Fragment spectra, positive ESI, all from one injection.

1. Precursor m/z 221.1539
119.0852 21 C9H11+
137.0595 38 C8H9O2+ (C6H12 lost)
137.0958 25 C9H13O+ (C5H8O lost)
147.0804 13 C10H11O+ (C4H10O lost)
151.0756 20 C9H11O2+ (C5H10 lost)
156.9698 14
165.0908 100 C10H13O2+ (C4H8 lost)
175.1476 4
210.0120 3
221.1547 38 precursor
Interpretation: Ion formula C14H21O2+; adduct and structure open. Eluted at 307 s.

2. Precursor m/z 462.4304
137.0595 9 C8H9O2+
165.0909 14 C10H13O2+
214.2524 9 C14H32N+
221.1535 14 C14H21O2+
249.1845 100 C16H25O2+
Interpretation: Best ion formula, uncertain: C30H56NO2+. Eluted at 308 s.

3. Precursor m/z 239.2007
81.0698 4 C6H9+
83.0491 4 C5H7O+
83.0855 14 C6H11+
85.0284 18 C4H5O2+
89.0597 13
95.0855 5 C7H11+
97.0648 24 C6H9O+
99.0440 76 C5H7O2+
101.0962 28 C6H13O+
109.1008 3
127.0753 21 C7H11O2+
133.0860 3
137.0960 3 C9H13O+
139.1116 35 C9H15O+
155.1067 4 C9H15O2+ (C6H12 lost)
167.1432 13 C11H19O+ (C4H8O lost)
221.1897 18 C15H25O+ (H2O lost)
239.2003 100 precursor
Interpretation: Ion formula C15H27O2+; adduct and structure open. Eluted at 321 s.

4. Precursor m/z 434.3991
137.0595 11 C8H9O2+
165.0907 16 C10H13O2+
186.2215 7 C12H28N+
221.1534 14 C14H21O2+
249.1847 100 C16H25O2+
434.3975 7 precursor
Interpretation: Ion formula C28H52NO2+; adduct and structure open. Eluted at 326 s.

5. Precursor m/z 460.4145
137.0592 6 C8H9O2+
165.0911 15 C10H13O2+
212.2374 12 C14H30N+
221.1533 12 C14H21O2+
249.1846 100 C16H25O2+
Interpretation: Ion formula C30H54NO2+; adduct and structure open. Another ion of the same compound would help confirm this. Eluted at 330 s.

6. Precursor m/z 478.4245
83.0856 35 C6H11+
97.0647 5 C6H9O+
111.0808 8 C7H11O+
128.1432 20 C8H18N+
129.0909 11 C7H13O2+
153.1266 6 C10H17O+
157.0850 11 C8H13O3+
210.8396 5
222.2216 7 C15H28N+
239.2009 24 C15H27O2+
240.7586 5
249.1847 50 C16H25O2+
286.2998 6
322.3461 98 C22H44N+
432.4147 10
460.4150 100 C30H54NO2+ (H2O lost)
478.4260 39 precursor
Interpretation: Ion formula C30H56NO3+; adduct and structure open. Eluted at 331 s.

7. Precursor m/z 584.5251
81.0701 25 C6H9+
83.0856 17 C6H11+
85.1014 14 C6H13+
93.0699 4 C7H9+
95.0855 34 C7H11+
97.1012 15 C7H13+
107.0854 5 C8H11+
109.1011 12 C8H13+
111.1170 4
121.1012 10 C9H13+
123.1167 6 C9H15+
135.1167 9 C10H15+
137.1321 3
239.2350 4
285.2430 4
311.2576 98 C19H35O3+
313.2731 100 C19H37O3+
549.4860 55 C35H65O4+ (H2O + NH3 lost)
Interpretation: Fragments are those of a diacylglycerol. Mass fits DG 16:0_16:1, C35H66O5, as [M+NH4]+. Double-bond positions are not determined. Eluted at 378 s.

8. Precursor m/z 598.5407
81.0699 35 C6H9+
83.0856 20 C6H11+
85.1013 15 C6H13+
93.0699 5 C7H9+
95.0854 50 C7H11+
97.1014 19 C7H13+
107.0852 4 C8H11+
109.1012 24 C8H13+
121.1011 15 C9H13+
123.1166 10 C9H15+
135.1166 10 C10H15+
137.1324 5 C10H17+
149.1326 4 C11H17+
151.1483 4 C11H19+
239.2376 5 C16H31O+
313.2732 40 C19H37O3+
325.2731 31 C20H37O3+
563.5030 100 C36H67O4+ (H2O + NH3 lost)
Interpretation: Head-group and chain ions give diacylglycerol: DG 16:0_17:1, C36H68O5, [M+NH4]+. Eluted at 414 s.

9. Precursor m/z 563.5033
79.0544 7 C6H7+
81.0700 61 C6H9+
83.0856 42 C6H11+
85.1013 21 C6H13+
93.0699 8 C7H9+
95.0855 66 C7H11+
97.1013 26 C7H13+
107.0857 7 C8H11+
109.1011 32 C8H13+
121.1011 15 C9H13+
123.1167 9 C9H15+
135.1166 25 C10H15+
137.1326 6 C10H17+
149.1324 6 C11H17+
151.1485 6 C11H19+
239.2362 8 C16H31O+
447.3466 6
563.5027 100 precursor
Interpretation: C36H67O4+; most likely C36H68O5 as [M+H-H2O]+. No structure assigned. Eluted at 414 s.

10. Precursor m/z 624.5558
81.0700 18 C6H9+
83.0858 23 C6H11+
93.0697 7 C7H9+
95.0856 41 C7H11+
97.1011 11 C7H13+
107.0856 8 C8H11+
111.1165 5 C8H15+
121.1013 20 C9H13+
125.9298 5
135.1164 6 C10H15+
233.8220 5
325.2733 100 C20H37O3+
339.2892 93 C21H39O3+
353.3028 6
574.9348 6
589.5164 48 C38H69O4+ (H2O + NH3 lost)
Interpretation: Fragments are those of a diacylglycerol. Mass fits DG 17:1_18:1, C38H70O5, as [M+NH4]+. Eluted at 436 s.

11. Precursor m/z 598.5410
81.0700 20 C6H9+
83.0857 18 C6H11+
85.1014 9 C6H13+
93.0697 4 C7H9+
95.0855 27 C7H11+
97.1011 14 C7H13+
109.1011 15 C8H13+
111.1168 3
121.1008 9 C9H13+
123.1167 7 C9H15+
135.1169 7 C10H15+
137.1328 3
149.1328 2
239.2377 6 C16H31O+
251.2365 5 C17H31O+
313.2732 96 C19H37O3+
325.2734 100 C20H37O3+
563.5034 59 C36H67O4+ (H2O + NH3 lost)
Interpretation: Head-group and chain ions give diacylglycerol: DG 16:0_17:1, C36H68O5, [M+NH4]+. Eluted at 440 s.

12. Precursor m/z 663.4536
327.0771 19
383.1406 35 C22H24O4P+
439.2027 50 C26H32O4P+
495.2650 100 C30H40O4P+
551.3275 52 C34H48O4P+
607.3903 31 C38H56O4P+ (C4H8 lost)
663.4513 3 precursor
Interpretation: [M+H]+, C42H63O4P, CC(C)(C)c1cc(C(C)(C)C)ccc1OP(=O)(Oc1ccc(C(C)(C)C)cc1C(C)(C)C)Oc1ccc(C(C)(C)C)cc1C(C)(C)C, Tris(2,4-di-tert-butylphenyl)phosphate [level 2]. Eluted at 454 s.

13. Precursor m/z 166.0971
83.0604 4 C4H7N2+ (C4H5NO lost)
107.0602 2
123.0916 2
124.0868 100 C6H10N3+ (C2H2O lost)
125.0709 10 C6H9N2O+ (C2H3N lost)
125.0820 29
148.0866 5 C8H10N3+ (H2O lost)
149.0706 8 C8H9N2O+ (NH3 lost)
149.0820 8
166.0970 59 precursor
Interpretation: Ion formula C8H12N3O+; adduct and structure open. Eluted at 459 s.

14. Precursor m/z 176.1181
94.0650 2 C6H8N+ (C4H6N2 lost)
107.9665 1
108.0805 1 C7H10N+ (C3H4N2 lost)
118.0862 2
133.0756 1 C8H9N2+ (C2H5N lost)
134.0708 2 C7H8N3+ (C3H6 lost)
135.0542 1
135.0659 2
135.0914 6 C8H11N2+ (C2H3N lost)
136.0992 5 C8H12N2+•
147.0786 1 C8H9N3+•
148.0866 2 C8H10N3+ (C2H4 lost)
149.1070 1 C9H13N2+ (HCN lost)
158.0708 1
159.0658 5
159.0914 2 C10H11N2+ (NH3 lost)
161.0944 3 C9H11N3+•
176.1178 100 precursor
Interpretation: Ion formula C10H14N3+; adduct and structure open. Eluted at 461 s.

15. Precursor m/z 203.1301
77.9516 1
111.9687 2
118.9618 1
121.0763 2 C7H9N2+ (C4H6N2 lost)
133.9749 5
145.0762 2 C9H9N2+ (C2H6N2 lost)
161.0828 2 C8H9N4+ (C3H6 lost)
161.1078 1 C10H13N2+ (CH2N2 lost)
161.9695 2
162.1019 9 C9H12N3+ (C2H3N lost)
179.9797 1
186.1022 11 C11H12N3+ (NH3 lost)
203.1300 100 precursor
Interpretation: Ion formula C11H15N4+; adduct and structure open. Eluted at 464 s.

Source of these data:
Mass spectrometer: Q Exactive
Run type: blank
Study: Fractions Pseudomonas
